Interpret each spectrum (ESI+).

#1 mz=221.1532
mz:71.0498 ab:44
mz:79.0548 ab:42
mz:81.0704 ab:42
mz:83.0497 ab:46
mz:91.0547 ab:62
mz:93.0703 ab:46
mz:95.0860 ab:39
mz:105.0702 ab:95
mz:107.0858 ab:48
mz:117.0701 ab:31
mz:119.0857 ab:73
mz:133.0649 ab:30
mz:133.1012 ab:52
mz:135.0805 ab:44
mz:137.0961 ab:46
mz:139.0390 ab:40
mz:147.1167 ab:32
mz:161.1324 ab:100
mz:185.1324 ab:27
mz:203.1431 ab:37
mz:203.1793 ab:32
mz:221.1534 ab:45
Ion formula C14H21O2+; adduct and structure open. Estimated probability 1.00. Retention time: 646 s.

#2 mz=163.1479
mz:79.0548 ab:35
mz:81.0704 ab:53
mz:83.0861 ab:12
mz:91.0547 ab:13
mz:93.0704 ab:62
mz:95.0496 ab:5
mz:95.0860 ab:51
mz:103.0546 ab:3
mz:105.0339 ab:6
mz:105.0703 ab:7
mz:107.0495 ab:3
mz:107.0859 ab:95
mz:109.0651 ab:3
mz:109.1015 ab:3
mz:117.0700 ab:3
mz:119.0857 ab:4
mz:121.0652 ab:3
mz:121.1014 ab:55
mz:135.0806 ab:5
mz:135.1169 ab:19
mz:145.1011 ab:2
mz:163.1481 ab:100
Assigned ions: 107.0859 C8H11+, 93.0704 C7H9+. Ion formula C12H19+; adduct and structure open. Estimated probability 1.00. Retention time: 647 s.

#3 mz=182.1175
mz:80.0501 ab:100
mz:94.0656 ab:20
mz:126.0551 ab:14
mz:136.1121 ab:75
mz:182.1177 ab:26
Fragments: 136.1121 C9H14N+, 94.0656 C6H8N+, 80.0501 C5H6N+. C10H16NO2+; most likely C10H15NO2 as [M+H]+. No structure assigned. Estimated probability 0.92. Retention time: 647 s.
Candidates for C10H15NO2 [M+H]+, with the chance of each: 37% 4-methyl-2-(1h-pyrrol-1-yl)pentanoic acid, CC(C)CC(C(=O)O)n1cccc1 | 63% not listed

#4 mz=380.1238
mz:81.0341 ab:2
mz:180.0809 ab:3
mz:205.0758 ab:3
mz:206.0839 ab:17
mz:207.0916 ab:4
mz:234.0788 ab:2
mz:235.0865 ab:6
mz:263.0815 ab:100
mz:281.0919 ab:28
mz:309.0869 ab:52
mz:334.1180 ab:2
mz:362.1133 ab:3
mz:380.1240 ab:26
Fragment formulas: 309.0869 C17H13N2O4+, 281.0919 C16H13N2O3+, 263.0815 C16H11N2O2+, 235.0865 C15H11N2O+. C20H18N3O5+; most likely C20H17N3O5 as [M+H]+. No structure assigned. Estimated probability 0.98. Retention time: 648 s.
Candidates for C20H17N3O5 [M+H]+, with the chance of each: 20% CC(NC(=O)c1cc2c([nH]c3ccccc32)c(-c2ccc(CO)o2)n1)C(=O)O (in silico) | 80% not listed

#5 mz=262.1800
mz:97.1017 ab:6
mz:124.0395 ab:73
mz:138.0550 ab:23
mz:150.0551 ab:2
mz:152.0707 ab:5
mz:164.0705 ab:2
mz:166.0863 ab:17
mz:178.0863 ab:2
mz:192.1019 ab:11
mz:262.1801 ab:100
Main product ions: 138.0550 C7H8NO2+, 124.0395 C6H6NO2+. Ion formula C16H24NO2+; adduct and structure open. Estimated probability 1.00. Retention time: 648 s.

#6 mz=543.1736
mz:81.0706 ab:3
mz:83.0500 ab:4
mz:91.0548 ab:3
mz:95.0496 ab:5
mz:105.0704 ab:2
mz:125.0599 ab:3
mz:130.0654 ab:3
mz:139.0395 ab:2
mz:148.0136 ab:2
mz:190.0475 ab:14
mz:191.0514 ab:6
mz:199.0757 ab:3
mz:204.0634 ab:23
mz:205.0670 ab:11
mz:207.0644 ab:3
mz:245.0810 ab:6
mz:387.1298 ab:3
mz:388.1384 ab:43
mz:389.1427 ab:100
Unknown. Retention time: 650 s.

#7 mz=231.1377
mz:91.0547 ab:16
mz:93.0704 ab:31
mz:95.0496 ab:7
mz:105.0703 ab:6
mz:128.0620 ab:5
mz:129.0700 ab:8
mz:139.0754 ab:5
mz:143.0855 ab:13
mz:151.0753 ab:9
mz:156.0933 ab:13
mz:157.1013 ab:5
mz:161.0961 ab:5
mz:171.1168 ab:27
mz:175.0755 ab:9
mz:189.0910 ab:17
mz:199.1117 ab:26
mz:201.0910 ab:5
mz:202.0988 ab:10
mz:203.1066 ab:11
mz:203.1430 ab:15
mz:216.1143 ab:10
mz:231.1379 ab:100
Fragments: 199.1117 C14H15O+, 189.0910 C12H13O2+, 171.1168 C13H15+, 93.0704 C7H9+. Ion formula C15H19O2+; adduct and structure open. Estimated probability 1.00. Retention time: 651 s.

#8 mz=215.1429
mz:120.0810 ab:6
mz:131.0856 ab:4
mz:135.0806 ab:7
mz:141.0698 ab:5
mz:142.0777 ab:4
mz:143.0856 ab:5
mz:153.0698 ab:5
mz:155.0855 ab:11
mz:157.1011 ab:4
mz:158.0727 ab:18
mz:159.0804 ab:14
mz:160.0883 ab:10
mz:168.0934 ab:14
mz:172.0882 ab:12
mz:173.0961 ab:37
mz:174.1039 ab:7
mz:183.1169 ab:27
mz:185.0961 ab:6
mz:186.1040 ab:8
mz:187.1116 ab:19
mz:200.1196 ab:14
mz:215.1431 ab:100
Fragment formulas: 187.1116 C13H15O+, 183.1169 C14H15+, 173.0961 C12H13O+, 159.0804 C11H11O+, 155.0855 C12H11+, 135.0806 C9H11O+. Level 4: C15H19O+. Retention time: 652 s.

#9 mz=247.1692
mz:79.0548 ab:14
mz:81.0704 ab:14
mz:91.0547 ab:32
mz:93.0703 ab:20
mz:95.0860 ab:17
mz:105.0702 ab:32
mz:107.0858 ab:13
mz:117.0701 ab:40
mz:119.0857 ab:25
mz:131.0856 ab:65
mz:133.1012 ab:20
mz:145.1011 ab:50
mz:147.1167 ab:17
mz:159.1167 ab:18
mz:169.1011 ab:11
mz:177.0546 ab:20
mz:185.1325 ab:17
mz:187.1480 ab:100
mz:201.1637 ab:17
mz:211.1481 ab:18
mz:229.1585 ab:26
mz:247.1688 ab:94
Main product ions: 187.1480 C14H19+, 145.1011 C11H13+, 131.0856 C10H11+, 117.0701 C9H9+, 105.0702 C8H9+, 91.0547 C7H7+. Ion formula C16H23O2+; adduct and structure open. Estimated probability 1.00. Retention time: 653 s.

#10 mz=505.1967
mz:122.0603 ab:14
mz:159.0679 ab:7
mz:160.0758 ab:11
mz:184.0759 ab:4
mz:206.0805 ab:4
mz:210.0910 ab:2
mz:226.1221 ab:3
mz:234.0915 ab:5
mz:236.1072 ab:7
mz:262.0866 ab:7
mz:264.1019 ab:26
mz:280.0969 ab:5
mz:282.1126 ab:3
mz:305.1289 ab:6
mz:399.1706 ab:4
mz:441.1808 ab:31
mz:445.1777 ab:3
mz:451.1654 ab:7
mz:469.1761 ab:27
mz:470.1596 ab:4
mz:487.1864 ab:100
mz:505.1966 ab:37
Main product ions: 487.1864 C28H27N2O6+, 469.1761 C28H25N2O5+, 441.1808 C27H25N2O4+. C28H29N2O7+; most likely C28H28N2O7 as [M+H]+. No structure assigned. Estimated probability 0.85. Retention time: 655 s.

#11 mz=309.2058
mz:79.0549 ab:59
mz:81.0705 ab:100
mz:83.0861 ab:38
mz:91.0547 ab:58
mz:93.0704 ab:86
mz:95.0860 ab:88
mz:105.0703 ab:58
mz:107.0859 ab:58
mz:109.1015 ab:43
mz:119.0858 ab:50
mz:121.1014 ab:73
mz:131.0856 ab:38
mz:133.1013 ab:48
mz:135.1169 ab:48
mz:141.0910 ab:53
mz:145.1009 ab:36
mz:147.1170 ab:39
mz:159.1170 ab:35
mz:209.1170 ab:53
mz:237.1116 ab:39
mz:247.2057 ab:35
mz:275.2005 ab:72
Fragment formulas: 121.1014 C9H13+, 105.0703 C8H9+, 95.0860 C7H11+, 93.0704 C7H9+, 81.0705 C6H9+, 79.0549 C6H7+. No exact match. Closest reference: FA 18:2;O3 ([M+H-2H2O]+ 293.2111), shifted by +15.9949 (+O). (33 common, 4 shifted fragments) Ion formula C18H29O4+. Most simply an extra oxygen (hydroxylated or oxidized form), position undetermined. Treat the relationship as a lead only. Retention time: 656 s.

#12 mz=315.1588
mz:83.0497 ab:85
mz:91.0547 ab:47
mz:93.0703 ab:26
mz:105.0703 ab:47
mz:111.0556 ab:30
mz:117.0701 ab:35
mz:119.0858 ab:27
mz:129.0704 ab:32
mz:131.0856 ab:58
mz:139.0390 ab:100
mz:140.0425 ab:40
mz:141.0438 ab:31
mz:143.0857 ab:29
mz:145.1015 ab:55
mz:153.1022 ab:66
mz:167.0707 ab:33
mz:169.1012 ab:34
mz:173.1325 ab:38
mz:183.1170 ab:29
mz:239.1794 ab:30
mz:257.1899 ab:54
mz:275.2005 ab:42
Main product ions: 145.1015 C11H13+, 139.0390 C7H7O3+, 131.0856 C10H11+, 105.0703 C8H9+, 91.0547 C7H7+, 83.0497 C5H7O+. Ion formula C19H23O4+; adduct and structure open. Estimated probability 1.00. Retention time: 658 s.

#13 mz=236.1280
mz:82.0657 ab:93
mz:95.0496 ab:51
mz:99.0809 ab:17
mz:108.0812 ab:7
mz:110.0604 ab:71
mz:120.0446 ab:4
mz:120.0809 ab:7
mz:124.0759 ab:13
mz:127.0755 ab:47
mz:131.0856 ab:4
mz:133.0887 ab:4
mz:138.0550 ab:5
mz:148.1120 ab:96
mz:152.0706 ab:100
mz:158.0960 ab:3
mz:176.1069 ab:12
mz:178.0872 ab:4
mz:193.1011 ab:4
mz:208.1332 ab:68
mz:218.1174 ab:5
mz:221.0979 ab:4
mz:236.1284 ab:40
Main product ions: 152.0706 C8H10NO2+, 148.1120 C10H14N+, 82.0657 C5H8N+. C13H18NO3+; most likely C13H17NO3 as [M+H]+. No structure assigned. Estimated probability 0.85. Retention time: 659 s.

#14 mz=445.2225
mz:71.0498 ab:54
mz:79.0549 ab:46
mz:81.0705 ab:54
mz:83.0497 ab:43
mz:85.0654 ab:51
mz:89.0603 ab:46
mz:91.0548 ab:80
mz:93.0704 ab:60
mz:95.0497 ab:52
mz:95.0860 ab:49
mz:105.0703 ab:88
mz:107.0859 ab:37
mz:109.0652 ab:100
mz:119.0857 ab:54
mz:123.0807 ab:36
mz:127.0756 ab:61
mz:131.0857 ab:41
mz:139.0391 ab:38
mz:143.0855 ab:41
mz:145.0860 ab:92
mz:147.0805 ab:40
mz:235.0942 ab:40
Main product ions: 145.0860 C7H13O3+, 109.0652 C7H9O+, 105.0703 C8H9+. Ion formula C25H33O7+; adduct and structure open. Estimated probability 0.98. Retention time: 675 s.

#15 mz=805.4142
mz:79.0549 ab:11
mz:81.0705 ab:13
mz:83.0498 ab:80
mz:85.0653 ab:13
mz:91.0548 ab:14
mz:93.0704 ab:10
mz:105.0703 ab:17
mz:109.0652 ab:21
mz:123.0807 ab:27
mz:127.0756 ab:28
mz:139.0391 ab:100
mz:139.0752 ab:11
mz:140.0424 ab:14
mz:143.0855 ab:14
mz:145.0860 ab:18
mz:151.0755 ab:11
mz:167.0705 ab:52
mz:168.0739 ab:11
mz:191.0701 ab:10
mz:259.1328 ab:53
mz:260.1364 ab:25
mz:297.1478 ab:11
Fragments: 259.1328 C16H19O3+, 139.0391 C7H7O3+, 83.0498 C5H7O+. Ion formula C46H61O12+; adduct and structure open. Estimated probability 0.98. Retention time: 678 s.
Candidates for C23H30O6 [2M+H]+, with the chance of each: 30% Citreoviridin, COc1cc(=O)oc(C=CC=CC=CC(C)=CC2(C)OC(C)C(C)(O)C2O)c1C | 13% Citreoviridin 1b, COc1cc(C=CC=CC=CC(C)=CC2(C)OC(C)C(C)(O)C2O)oc(=O)c1C | 57% not listed

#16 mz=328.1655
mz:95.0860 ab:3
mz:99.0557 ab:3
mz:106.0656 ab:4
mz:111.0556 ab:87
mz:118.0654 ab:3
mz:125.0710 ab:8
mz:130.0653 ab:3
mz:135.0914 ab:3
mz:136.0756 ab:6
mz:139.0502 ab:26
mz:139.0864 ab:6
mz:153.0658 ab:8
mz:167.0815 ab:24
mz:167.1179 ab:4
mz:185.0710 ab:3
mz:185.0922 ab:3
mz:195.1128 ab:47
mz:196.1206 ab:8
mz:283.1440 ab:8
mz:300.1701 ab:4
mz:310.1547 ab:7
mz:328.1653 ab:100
Assigned ions: 195.1128 C10H15N2O2+, 139.0502 C6H7N2O2+, 111.0556 C5H7N2O+. C18H22N3O3+; most likely C18H21N3O3 as [M+H]+. No structure assigned. Estimated probability 0.84. Retention time: 681 s.
Candidates for C18H21N3O3 [M+H]+, with the chance of each: 7% COc1nc(CC(C)C)c(=O)[nH]c1Cc1c[nH]c2ccc(O)cc12 | 5% COc1c(Cc2c[nH]c3ccccc23)nc(O)c(CC(C)C)[n+]1[O-] | 88% not listed

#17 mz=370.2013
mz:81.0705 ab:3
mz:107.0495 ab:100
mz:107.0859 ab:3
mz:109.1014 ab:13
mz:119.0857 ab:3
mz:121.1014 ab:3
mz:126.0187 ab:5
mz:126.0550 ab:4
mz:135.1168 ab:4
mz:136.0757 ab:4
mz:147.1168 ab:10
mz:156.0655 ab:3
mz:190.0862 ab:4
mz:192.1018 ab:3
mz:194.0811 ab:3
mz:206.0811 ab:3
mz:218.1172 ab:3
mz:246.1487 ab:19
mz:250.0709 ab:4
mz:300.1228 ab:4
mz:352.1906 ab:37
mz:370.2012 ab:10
Fragment formulas: 352.1906 C22H26NO3+, 107.0495 C7H7O+. Ion formula C22H28NO4+; adduct and structure open. Likely class: Phenols. Estimated probability 1.00. Retention time: 686 s.

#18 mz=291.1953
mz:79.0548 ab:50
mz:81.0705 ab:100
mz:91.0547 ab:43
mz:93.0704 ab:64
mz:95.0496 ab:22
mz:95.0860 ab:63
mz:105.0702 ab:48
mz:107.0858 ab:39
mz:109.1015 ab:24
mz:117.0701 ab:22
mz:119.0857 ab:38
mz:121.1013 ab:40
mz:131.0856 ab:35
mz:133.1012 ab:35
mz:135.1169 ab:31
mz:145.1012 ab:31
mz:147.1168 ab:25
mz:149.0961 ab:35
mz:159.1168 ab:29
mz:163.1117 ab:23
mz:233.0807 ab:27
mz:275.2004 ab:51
Assigned ions: 95.0860 C7H11+, 93.0704 C7H9+, 81.0705 C6H9+. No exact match. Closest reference: FA 18:4;O ([M+H-H2O]+ 275.2006), shifted by +15.9949 (+O). (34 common, 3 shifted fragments) That gives C18H27O3+. Most simply an extra oxygen (hydroxylated or oxidized form), position undetermined. Treat the relationship as a lead only. Retention time: 688 s.

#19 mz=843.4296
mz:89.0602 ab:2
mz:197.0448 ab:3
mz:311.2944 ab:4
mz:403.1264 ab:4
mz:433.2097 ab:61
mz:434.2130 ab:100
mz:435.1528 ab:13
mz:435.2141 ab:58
C48H60N4NaO8+; most likely C24H30N2O4 as [2M+Na]+. No structure assigned. Likely class: Carboxylic acids and derivatives. Another ion of the same compound would help confirm this. Estimated probability 0.90. Retention time: 706 s.

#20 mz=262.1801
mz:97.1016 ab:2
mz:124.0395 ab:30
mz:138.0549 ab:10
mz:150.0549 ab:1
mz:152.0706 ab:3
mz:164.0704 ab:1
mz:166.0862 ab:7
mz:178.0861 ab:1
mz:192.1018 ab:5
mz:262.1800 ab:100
Main product ions: 166.0862 C9H12NO2+, 138.0549 C7H8NO2+, 124.0395 C6H6NO2+. Ion formula C16H24NO2+; adduct and structure open. Estimated probability 1.00. Retention time: 711 s.

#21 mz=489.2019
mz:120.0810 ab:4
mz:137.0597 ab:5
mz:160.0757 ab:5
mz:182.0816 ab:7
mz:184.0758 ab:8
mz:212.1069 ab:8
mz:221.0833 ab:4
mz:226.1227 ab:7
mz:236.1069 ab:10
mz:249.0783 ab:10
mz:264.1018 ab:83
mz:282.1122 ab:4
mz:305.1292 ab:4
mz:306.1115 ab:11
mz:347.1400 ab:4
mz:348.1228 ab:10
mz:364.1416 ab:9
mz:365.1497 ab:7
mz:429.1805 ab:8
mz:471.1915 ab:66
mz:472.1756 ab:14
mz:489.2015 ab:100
Peaks explained: 472.1756 C28H26NO6+, 471.1915 C28H27N2O5+, 264.1018 C17H14NO2+. Ion formula C28H29N2O6+; adduct and structure open. Estimated probability 1.00. Retention time: 715 s.

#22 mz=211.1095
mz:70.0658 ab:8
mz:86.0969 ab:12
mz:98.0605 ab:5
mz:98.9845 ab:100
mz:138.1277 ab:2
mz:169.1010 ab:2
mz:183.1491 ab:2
Unknown. Retention time: 722 s.

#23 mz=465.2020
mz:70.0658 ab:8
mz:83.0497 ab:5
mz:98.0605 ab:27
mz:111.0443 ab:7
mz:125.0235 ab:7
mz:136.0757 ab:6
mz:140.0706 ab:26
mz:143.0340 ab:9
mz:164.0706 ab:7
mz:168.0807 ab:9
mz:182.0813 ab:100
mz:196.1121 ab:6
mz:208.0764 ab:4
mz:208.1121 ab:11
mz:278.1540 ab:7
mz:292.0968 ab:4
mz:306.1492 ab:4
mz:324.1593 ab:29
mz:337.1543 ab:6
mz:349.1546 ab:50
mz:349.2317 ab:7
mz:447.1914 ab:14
Fragments: 349.1546 C21H21N2O3+, 324.1593 C20H22NO3+, 182.0813 C9H12NO3+. Best ion formula, uncertain: C26H29N2O6+. Estimated probability 0.77. Retention time: 723 s.

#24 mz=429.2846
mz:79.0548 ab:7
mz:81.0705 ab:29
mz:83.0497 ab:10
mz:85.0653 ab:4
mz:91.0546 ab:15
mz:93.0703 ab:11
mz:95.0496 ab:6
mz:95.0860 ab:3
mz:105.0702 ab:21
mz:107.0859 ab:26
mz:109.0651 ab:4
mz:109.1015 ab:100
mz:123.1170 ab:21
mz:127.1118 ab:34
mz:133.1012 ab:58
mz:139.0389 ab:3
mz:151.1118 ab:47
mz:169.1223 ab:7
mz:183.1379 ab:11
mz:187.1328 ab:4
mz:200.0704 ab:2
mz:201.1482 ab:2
Fragments: 151.1118 C10H15O+, 133.1012 C10H13+, 127.1118 C8H15O+, 109.1015 C8H13+, 107.0859 C8H11+, 81.0705 C6H9+. C23H41O7+; most likely C23H40O7 as [M+H]+. No structure assigned. Estimated probability 0.83. Retention time: 727 s.
Candidates for C23H40O7 [M+H]+, with the chance of each: 6% CCCCCC(CC(O)CC(=O)OC(CC=CC(=O)OC)CCCCC)OC(C)=O (in silico) | 4% CCCCCC1CC(OC)CC(=O)OC(CCCCC)CC(OC(C)=O)CC(=O)O1 (in silico) | 90% not listed

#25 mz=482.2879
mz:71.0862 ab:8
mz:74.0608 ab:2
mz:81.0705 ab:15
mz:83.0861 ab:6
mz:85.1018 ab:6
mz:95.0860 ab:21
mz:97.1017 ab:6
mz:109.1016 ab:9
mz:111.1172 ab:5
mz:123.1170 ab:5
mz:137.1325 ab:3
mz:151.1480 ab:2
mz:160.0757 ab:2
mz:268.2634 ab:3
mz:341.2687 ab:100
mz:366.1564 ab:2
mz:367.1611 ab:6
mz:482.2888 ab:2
Fragment formulas: 341.2687 C20H37O4+, 109.1016 C8H13+, 95.0860 C7H11+, 83.0861 C6H11+, 81.0705 C6H9+, 71.0862 C5H11+. Ion formula C22H45NO8P+; adduct and structure open. Likely class: Glycerophospholipids. Estimated probability 1.00. Retention time: 747 s.

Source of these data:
Study organism: Streptomyces
Instrument: Q Exactive
Genotype: wild type
Extract: methanol
Dataset: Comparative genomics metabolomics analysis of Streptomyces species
